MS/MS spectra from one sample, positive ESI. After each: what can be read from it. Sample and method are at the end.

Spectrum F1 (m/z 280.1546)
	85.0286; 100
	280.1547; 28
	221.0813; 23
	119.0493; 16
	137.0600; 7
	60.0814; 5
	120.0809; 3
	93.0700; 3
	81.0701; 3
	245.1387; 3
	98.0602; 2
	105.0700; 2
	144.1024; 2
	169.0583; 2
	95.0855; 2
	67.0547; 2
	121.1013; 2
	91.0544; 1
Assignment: Likely formula C15H22NO4 ([M]+, ion C15H22NO4+). Likely class: Benzene and substituted derivatives. Eluted at 2.4 min.
Peak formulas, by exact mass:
- 60.0814 C3H10N+
- 85.0286 C4H5O2+
- 119.0493 C8H7O+
- 137.0600 C8H9O2+
- 221.0813 C12H13O4+ loss of C3H9N
- 280.1547 C15H22NO4+ precursor

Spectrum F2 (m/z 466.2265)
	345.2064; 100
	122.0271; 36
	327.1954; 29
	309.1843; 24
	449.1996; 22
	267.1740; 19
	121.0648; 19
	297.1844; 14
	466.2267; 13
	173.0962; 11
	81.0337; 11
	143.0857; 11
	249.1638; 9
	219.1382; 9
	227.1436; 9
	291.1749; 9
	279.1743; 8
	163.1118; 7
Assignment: Likely formula C24H35NO6S ([M+H]+, ion C24H36NO6S+). Likely class: Steroids and steroid derivatives. Eluted at 2.4 min.
Peak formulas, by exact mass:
- 81.0337 C5H5O+
- 121.0648 C8H9O+
- 122.0271 C3H8NO2S+
- 143.0857 C11H11+
- 163.1118 C11H15O+
- 173.0962 C12H13O+
- 219.1382 C14H19O2+
- 227.1436 C16H19O+
- 249.1638 C19H21+
- 267.1740 C19H23O+
- 279.1743 C20H23O+
- 291.1749 C21H23O+
- 297.1844 C20H25O2+
- 309.1843 C21H25O2+
- 327.1954 C21H27O3+
- 345.2064 C21H29O4+
- 449.1996 C24H33O6S+ loss of NH3
- 466.2267 C24H36NO6S+ precursor

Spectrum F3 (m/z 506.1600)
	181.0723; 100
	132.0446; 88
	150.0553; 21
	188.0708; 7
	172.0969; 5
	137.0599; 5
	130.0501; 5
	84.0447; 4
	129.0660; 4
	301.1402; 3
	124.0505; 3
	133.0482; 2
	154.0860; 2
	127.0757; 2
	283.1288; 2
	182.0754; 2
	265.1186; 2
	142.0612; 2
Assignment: No confident match or formula. Eluted at 1.0 min.

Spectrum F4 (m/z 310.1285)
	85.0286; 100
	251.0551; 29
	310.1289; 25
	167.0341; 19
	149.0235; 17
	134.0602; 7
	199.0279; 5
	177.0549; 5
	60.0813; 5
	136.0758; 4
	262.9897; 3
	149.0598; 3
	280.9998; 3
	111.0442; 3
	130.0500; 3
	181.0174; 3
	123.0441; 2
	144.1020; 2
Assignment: The ion is C15H20NO6+. Eluted at 2.0 min.
Peak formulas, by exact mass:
- 60.0813 C3H10N+
- 85.0286 C4H5O2+
- 134.0602 C8H8NO+
- 149.0235 C8H5O3+
- 167.0341 C8H7O4+
- 177.0549 C10H9O3+
- 251.0551 C12H11O6+ loss of C3H9N
- 310.1289 C15H20NO6+ precursor

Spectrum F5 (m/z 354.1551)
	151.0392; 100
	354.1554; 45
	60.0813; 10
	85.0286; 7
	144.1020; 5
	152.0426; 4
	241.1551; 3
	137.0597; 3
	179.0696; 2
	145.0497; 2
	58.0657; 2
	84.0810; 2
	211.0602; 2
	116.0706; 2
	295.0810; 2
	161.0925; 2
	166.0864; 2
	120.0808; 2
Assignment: The ion is C17H24NO7+. Eluted at 1.8 min.
Peak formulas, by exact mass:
- 60.0813 C3H10N+
- 85.0286 C4H5O2+
- 144.1020 C7H14NO2+
- 151.0392 C8H7O3+
- 354.1554 C17H24NO7+ precursor

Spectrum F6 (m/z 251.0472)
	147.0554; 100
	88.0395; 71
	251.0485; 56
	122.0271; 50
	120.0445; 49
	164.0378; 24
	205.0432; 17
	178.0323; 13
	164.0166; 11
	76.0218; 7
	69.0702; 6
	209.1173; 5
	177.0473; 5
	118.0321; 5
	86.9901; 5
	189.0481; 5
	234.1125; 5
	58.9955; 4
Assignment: Likely formula C11H10N2O3S ([M+H]+, ion C11H11N2O3S+). Eluted at 1.6 min.
Peak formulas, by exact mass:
- 58.9955 C2H3S+
- 76.0218 C2H6NS+
- 86.9901 C3H3OS+
- 88.0395 C3H6NO2+
- 120.0445 C7H6NO+
- 147.0554 C8H7N2O+
- 164.0166 C8H6NOS+ loss of C3H5NO2
- 177.0473 C9H9N2S+ loss of C2H2O3
- 178.0323 C9H8NOS+ loss of C2H3NO2
- 189.0481 C10H9N2S+ loss of CH2O3
- 205.0432 C10H9N2OS+ loss of CH2O2
- 251.0485 C11H11N2O3S+ precursor
Candidates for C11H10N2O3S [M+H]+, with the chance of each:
- O=C(O)C1CSC2(N1)C(=O)Nc1ccccc12 (26%)
- O=C(O)C1CSC2Nc3ccccc3C(=O)N21 (in silico) (9%)
- not listed (65%)

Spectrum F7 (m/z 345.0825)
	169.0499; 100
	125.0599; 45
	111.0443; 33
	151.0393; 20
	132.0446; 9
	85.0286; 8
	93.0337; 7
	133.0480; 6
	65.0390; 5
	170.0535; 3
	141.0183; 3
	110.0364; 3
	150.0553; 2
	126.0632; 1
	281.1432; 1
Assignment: Likely formula C14H16O10 ([M+H]+, ion C14H17O10+). Eluted at 1.1 min.
Peak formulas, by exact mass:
- 65.0390 C5H5+
- 85.0286 C4H5O2+
- 93.0337 C6H5O+
- 111.0443 C6H7O2+
- 125.0599 C7H9O2+
- 151.0393 C8H7O3+
- 169.0499 C8H9O4+
Candidates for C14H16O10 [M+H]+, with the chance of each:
- Vanillic acid glucuronide, COc1cc(C(=O)OC2OC(C(=O)O)C(O)C(O)C2O)ccc1O (8%)
- Vanillic acid 4-O-glucuronide, COc1cc(C(=O)O)ccc1OC1OC(C(=O)O)C(O)C(O)C1O (3%)
- not listed (89%)

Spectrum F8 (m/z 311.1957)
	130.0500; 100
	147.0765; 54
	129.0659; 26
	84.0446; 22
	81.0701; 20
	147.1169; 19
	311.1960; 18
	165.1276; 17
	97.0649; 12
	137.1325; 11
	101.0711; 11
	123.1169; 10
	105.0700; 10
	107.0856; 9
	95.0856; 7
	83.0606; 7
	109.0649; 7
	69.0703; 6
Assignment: The ion is C16H27N2O4+. Likely class: Carboxylic acids and derivatives. Eluted at 2.5 min.
Peak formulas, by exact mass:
- 69.0703 C5H9+
- 81.0701 C6H9+
- 83.0606 C4H7N2+
- 84.0446 C4H6NO+
- 95.0856 C7H11+
- 97.0649 C6H9O+
- 101.0711 C4H9N2O+
- 105.0700 C8H9+
- 107.0856 C8H11+
- 109.0649 C7H9O+
- 123.1169 C9H15+
- 129.0659 C5H9N2O2+
- 130.0500 C5H8NO3+
- 137.1325 C10H17+
- 147.0765 C5H11N2O3+
- 147.1169 C11H15+
- 165.1276 C11H17O+
- 311.1960 C16H27N2O4+ precursor

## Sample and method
Sample origin: Homo sapiens
Instrument: Q Exactive
Study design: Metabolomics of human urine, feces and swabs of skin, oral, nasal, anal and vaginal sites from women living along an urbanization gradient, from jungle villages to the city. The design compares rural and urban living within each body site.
Extract: methanol
Clinical group: healthy
Material: urine
Method: C18 positive ESI, Q Exactive
Dataset: Amerindians UrbanizationGradient
Keywords: feces, urine, skin, urban
